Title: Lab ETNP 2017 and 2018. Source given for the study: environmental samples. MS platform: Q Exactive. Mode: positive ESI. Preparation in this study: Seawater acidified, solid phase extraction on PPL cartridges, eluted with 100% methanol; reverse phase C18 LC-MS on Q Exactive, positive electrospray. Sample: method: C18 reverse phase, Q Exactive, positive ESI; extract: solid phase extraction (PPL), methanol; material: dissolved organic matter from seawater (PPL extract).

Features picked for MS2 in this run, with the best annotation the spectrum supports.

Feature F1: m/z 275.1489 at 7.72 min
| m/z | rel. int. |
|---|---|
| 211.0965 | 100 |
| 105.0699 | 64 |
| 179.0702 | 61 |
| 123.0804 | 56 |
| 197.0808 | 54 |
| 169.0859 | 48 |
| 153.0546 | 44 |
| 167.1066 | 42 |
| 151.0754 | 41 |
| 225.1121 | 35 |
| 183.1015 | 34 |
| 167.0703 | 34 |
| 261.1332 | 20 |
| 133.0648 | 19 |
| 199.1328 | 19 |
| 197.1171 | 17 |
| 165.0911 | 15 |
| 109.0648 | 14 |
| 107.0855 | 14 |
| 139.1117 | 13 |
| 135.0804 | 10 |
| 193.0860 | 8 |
Assigned ions: 211.0965 C11H15O4+, 179.0702 C10H11O3+, 123.0804 C8H11O+, 105.0699 C8H9+. Ion C13H23O6+, likely [M+H]+ of C13H22O6; structure open.

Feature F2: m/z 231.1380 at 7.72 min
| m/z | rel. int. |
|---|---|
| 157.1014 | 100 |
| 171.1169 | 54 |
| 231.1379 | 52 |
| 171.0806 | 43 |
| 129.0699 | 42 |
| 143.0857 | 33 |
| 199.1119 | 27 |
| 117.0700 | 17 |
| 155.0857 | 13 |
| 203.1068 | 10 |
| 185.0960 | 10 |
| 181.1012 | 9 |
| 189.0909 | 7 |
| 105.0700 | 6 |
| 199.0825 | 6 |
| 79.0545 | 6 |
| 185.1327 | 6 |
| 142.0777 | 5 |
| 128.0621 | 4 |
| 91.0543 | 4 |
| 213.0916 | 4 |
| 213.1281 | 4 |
Fragments: 171.1169 C13H15+, 171.0806 C12H11O+, 157.1014 C12H13+. Composition C15H19O2+; not identified further.

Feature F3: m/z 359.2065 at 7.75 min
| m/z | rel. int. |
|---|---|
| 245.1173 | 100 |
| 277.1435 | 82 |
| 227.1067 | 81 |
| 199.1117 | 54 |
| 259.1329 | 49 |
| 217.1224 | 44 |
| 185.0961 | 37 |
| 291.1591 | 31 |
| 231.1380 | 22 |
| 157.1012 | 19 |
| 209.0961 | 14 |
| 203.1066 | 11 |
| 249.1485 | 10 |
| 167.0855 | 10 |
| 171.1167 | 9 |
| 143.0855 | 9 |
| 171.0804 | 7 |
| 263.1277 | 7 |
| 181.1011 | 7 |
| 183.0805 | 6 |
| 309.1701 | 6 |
Fragments: 277.1435 C16H21O4+, 245.1173 C15H17O3+. Ion C18H31O7+, likely [M+H]+ of C18H30O7; structure open.

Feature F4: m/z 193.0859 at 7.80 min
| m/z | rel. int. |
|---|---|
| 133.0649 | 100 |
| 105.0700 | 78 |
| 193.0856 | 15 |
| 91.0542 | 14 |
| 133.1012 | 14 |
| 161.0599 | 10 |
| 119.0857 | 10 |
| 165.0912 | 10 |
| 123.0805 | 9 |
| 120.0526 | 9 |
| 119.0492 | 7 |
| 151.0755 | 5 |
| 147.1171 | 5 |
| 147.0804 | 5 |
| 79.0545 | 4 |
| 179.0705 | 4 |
Main product ions: 161.0599 C10H9O2+, 133.0649 C9H9O+, 105.0700 C8H9+, 91.0542 C7H7+. Composition C11H13O3+; not identified further.

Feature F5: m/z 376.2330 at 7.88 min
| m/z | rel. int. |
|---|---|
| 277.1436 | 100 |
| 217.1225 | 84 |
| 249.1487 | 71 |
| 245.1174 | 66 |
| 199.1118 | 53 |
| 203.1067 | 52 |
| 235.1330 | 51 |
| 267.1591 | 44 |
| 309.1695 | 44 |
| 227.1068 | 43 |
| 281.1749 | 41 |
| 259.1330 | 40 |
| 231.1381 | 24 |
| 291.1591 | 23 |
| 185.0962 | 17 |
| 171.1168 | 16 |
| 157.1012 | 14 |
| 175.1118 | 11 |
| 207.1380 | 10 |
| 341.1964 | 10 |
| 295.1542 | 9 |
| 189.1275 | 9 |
Main product ions: 277.1436 C16H21O4+, 249.1487 C15H21O3+, 245.1174 C15H17O3+, 199.1118 C14H15O+. Ion C18H34NO7+, likely [M+NH4]+ of C18H30O7; structure open.

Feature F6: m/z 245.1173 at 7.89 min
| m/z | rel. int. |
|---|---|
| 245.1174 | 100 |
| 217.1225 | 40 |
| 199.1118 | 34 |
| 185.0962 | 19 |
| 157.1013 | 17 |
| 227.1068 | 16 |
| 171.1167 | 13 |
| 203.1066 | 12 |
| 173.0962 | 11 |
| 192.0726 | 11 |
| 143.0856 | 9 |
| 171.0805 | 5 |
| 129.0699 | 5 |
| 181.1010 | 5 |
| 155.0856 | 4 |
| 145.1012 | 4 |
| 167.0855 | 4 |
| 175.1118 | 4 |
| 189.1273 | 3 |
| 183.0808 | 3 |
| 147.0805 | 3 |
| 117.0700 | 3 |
Composition C15H17O3+; not identified further. Likely class: Prenol lipids. Possibly an in-source product of F5.

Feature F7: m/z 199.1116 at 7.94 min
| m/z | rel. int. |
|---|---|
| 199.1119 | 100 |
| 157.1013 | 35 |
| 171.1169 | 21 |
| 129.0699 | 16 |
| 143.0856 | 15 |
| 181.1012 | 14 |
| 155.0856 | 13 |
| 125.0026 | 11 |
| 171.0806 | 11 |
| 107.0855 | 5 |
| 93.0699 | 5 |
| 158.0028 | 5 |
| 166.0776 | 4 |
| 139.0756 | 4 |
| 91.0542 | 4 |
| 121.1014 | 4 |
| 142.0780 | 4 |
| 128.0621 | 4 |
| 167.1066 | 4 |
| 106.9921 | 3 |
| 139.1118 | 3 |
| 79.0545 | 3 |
Fragment formulas: 171.1169 C13H15+, 157.1013 C12H13+, 129.0699 C10H9+. Composition C14H15O+; not identified further. Co-elutes with F5, which gives this ion as a fragment: possibly formed in the source.

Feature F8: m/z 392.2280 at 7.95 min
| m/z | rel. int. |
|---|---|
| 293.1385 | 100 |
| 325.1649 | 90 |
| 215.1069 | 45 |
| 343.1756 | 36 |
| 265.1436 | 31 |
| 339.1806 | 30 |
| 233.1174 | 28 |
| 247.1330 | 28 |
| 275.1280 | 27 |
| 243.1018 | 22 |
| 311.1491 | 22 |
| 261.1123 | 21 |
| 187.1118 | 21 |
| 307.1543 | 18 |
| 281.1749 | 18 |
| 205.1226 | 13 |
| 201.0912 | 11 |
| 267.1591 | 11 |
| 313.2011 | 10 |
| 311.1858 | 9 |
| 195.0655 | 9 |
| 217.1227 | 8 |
Fragments: 343.1756 C17H27O7+, 339.1806 C18H27O6+, 325.1649 C17H25O6+, 293.1385 C16H21O5+, 265.1436 C15H21O4+, 215.1069 C14H15O2+. Ion C18H34NO8+, likely [M+NH4]+ of C18H30O8; structure open.

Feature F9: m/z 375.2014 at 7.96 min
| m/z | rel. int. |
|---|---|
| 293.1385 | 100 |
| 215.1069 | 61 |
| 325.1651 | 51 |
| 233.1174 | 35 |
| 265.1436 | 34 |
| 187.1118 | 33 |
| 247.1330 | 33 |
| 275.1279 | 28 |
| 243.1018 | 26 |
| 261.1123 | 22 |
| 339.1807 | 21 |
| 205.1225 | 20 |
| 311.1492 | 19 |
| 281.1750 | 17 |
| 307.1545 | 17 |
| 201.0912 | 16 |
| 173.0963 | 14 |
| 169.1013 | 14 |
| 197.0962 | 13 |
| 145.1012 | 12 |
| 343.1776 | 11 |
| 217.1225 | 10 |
Ion C18H31O8+, likely [M+H]+ of C18H30O8; structure open.

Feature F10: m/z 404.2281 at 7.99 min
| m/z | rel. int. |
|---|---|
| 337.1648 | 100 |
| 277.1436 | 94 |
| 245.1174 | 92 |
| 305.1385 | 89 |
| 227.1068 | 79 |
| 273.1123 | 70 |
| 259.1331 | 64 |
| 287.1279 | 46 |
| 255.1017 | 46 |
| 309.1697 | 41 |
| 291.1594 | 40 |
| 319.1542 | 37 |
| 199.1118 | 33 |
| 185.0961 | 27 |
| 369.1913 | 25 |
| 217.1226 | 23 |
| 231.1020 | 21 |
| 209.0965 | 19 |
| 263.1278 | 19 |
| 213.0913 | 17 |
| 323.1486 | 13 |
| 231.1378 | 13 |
Main product ions: 337.1648 C18H25O6+, 277.1436 C16H21O4+. Ion C19H34NO8+, likely [M+NH4]+ of C19H30O8; structure open.

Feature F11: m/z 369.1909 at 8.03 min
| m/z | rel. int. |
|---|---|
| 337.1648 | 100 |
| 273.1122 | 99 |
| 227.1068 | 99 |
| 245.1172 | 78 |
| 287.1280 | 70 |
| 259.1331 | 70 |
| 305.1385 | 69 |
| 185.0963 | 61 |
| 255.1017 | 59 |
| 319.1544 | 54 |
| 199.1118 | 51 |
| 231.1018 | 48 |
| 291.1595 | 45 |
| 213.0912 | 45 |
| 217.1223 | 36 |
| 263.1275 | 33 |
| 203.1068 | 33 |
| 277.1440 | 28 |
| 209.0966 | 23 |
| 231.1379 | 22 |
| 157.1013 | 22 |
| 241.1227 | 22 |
Fragment formulas: 337.1648 C18H25O6+, 287.1280 C17H19O4+, 273.1122 C16H17O4+. Composition C19H29O7+; not identified further.

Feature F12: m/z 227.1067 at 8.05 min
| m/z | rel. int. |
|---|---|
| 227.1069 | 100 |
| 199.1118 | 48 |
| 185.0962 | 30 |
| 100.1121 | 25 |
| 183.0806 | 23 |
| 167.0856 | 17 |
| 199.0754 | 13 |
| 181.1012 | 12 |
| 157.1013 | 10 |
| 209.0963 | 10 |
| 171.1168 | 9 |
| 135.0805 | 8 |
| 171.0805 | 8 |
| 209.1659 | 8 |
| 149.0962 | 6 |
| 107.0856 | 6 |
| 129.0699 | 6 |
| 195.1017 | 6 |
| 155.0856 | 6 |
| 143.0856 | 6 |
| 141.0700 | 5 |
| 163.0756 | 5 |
Peaks explained: 199.1118 C14H15O+, 185.0962 C13H13O+, 183.0806 C13H11O+, 167.0856 C13H11+. Composition C15H15O2+; not identified further. May be an in-source fragment of F10.

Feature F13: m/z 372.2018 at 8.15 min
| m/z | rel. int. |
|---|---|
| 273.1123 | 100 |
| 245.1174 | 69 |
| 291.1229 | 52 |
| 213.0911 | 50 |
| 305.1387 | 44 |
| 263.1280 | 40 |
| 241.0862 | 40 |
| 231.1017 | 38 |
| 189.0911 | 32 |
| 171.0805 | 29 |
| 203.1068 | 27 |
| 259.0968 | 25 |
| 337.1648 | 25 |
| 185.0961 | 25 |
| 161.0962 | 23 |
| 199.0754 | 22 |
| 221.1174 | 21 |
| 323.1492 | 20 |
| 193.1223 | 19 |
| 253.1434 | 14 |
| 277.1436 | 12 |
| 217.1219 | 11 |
Fragment formulas: 305.1387 C17H21O5+, 291.1229 C16H19O5+, 273.1123 C16H17O4+, 245.1174 C15H17O3+. Ion C18H30NO7+, likely [M+NH4]+ of C18H26O7; structure open.

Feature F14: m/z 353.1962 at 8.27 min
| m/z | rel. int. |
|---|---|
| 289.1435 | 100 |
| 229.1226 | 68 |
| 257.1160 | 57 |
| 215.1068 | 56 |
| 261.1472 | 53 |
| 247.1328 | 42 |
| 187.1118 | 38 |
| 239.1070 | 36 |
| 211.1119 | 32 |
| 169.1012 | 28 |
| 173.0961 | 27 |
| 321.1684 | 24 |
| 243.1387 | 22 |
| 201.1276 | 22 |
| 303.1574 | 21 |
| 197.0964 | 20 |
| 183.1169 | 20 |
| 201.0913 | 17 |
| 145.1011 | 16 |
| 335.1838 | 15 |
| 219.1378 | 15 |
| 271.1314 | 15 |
Main product ions: 289.1435 C17H21O4+, 247.1328 C15H19O3+, 239.1070 C16H15O2+, 187.1118 C13H15O+. Ion C19H29O6+, likely [M+H]+ of C19H28O6; structure open.

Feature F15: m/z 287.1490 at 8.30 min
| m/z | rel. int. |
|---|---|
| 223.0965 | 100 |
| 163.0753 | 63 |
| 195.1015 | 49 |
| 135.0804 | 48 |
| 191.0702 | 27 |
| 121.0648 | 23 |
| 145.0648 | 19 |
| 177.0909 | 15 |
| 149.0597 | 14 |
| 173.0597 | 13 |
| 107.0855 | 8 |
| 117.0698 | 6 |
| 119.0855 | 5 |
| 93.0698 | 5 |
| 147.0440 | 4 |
Peaks explained: 223.0965 C12H15O4+, 195.1015 C11H15O3+, 191.0702 C11H11O3+, 135.0804 C9H11O+. Ion C14H23O6+, likely [M+H]+ of C14H22O6; structure open.

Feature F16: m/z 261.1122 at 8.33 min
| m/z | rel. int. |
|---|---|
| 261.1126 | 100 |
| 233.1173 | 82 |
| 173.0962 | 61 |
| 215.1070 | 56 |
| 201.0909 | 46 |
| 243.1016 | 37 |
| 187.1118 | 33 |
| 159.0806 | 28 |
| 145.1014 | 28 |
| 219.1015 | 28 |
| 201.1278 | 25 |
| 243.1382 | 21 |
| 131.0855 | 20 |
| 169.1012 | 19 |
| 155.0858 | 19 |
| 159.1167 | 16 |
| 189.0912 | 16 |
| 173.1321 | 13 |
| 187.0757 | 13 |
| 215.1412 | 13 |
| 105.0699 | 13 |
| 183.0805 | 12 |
Composition C15H17O4+; not identified further.

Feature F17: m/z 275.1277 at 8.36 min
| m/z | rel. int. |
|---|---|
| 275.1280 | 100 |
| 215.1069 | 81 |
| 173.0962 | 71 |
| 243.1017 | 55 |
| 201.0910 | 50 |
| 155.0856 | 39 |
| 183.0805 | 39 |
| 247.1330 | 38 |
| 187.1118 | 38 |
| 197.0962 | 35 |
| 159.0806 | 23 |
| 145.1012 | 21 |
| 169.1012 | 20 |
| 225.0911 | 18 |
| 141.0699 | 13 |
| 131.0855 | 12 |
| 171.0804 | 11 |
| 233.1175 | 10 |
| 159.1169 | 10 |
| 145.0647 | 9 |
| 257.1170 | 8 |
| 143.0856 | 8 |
Main product ions: 243.1017 C15H15O3+, 215.1069 C14H15O2+, 201.0910 C13H13O2+, 173.0962 C12H13O+. Composition C16H19O4+; not identified further.

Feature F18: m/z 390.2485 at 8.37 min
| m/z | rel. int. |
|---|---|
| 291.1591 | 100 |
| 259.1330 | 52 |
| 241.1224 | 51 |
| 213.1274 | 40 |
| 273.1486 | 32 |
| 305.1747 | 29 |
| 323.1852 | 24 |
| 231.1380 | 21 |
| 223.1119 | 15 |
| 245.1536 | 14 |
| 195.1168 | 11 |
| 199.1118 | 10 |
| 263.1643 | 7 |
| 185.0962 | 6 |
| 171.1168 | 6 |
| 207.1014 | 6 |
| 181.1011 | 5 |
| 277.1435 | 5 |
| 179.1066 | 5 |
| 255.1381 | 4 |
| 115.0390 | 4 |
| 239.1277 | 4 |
Main product ions: 291.1591 C17H23O4+, 259.1330 C16H19O3+. Ion C19H36NO7+, likely [M+NH4]+ of C19H32O7; structure open.

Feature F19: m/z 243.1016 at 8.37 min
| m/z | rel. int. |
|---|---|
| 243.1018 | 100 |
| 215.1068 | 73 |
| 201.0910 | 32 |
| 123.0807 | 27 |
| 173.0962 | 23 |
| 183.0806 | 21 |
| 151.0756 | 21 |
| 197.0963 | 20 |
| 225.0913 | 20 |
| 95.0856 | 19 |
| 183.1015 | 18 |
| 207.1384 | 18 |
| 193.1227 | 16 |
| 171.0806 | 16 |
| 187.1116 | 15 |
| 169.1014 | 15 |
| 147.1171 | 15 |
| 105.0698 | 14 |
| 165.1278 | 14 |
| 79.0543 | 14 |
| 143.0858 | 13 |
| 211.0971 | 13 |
Fragments: 215.1068 C14H15O2+, 201.0910 C13H13O2+, 123.0807 C8H11O+. Composition C15H15O3+; not identified further.

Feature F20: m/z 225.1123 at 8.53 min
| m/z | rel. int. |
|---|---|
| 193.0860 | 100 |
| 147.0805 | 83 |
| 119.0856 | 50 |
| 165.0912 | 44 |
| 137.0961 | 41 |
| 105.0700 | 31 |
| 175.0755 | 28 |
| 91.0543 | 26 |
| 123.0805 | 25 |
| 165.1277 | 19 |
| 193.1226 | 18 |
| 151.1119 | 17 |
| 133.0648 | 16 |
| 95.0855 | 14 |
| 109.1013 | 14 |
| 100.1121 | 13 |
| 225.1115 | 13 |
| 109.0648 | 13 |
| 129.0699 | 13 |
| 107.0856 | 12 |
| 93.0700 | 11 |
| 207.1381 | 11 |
Fragments: 193.0860 C11H13O3+, 147.0805 C10H11O+, 119.0856 C9H11+. Composition C12H17O4+; not identified further.

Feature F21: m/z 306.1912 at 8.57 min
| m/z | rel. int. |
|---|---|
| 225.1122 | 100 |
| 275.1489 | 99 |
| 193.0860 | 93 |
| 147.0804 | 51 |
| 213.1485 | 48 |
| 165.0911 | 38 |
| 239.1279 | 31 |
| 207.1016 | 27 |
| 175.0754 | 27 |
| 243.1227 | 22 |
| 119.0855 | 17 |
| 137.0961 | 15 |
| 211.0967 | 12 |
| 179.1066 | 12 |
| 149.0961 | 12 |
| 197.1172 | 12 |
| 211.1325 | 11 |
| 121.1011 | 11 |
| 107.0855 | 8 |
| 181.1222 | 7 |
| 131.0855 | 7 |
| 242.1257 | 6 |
Composition C14H28NO6+; not identified further.

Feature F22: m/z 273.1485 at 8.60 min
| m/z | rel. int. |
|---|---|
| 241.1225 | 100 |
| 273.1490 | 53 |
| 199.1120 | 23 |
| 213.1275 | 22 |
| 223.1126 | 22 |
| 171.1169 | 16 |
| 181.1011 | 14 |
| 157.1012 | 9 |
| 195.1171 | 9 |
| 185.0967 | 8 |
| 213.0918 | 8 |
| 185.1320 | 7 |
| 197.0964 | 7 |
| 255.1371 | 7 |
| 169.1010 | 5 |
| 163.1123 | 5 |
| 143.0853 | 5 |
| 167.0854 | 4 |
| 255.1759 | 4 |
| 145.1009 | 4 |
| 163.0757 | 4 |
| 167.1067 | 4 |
Composition C17H21O3+; not identified further.

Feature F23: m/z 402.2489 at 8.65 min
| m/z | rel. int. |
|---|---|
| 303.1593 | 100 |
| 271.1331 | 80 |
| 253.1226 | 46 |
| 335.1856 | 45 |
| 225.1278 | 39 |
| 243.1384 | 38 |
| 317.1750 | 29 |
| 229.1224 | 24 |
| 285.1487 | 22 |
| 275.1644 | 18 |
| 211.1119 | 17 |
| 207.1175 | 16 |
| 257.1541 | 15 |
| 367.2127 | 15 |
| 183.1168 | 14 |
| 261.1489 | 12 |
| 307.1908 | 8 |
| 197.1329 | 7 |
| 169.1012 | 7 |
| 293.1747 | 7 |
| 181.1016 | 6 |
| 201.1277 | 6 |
Peaks explained: 335.1856 C19H27O5+, 317.1750 C19H25O4+, 303.1593 C18H23O4+, 271.1331 C17H19O3+. Ion C20H36NO7+, likely [M+NH4]+ of C20H32O7; structure open.

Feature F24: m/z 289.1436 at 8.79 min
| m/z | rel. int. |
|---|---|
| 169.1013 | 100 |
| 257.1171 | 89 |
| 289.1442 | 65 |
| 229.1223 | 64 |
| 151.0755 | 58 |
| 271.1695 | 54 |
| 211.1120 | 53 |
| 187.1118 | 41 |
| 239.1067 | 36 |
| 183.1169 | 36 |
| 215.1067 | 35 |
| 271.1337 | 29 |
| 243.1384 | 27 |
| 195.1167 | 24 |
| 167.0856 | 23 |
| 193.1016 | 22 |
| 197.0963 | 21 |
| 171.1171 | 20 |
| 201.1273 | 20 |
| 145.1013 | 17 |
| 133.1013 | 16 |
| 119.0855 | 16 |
Fragments: 257.1171 C16H17O3+, 169.1013 C13H13+. Composition C17H21O4+; not identified further.

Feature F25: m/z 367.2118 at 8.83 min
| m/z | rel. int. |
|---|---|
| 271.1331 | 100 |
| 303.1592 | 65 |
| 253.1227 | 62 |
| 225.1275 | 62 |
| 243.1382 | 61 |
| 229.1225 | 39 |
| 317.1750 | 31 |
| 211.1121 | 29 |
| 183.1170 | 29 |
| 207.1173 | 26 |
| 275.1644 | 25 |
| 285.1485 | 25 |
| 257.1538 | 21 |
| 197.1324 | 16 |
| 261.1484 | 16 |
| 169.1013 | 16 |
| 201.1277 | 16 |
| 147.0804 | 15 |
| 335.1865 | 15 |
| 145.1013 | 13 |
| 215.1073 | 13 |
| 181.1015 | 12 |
Peaks explained: 303.1592 C18H23O4+, 271.1331 C17H19O3+. Ion C20H31O6+, likely [M+H]+ of C20H30O6; structure open.
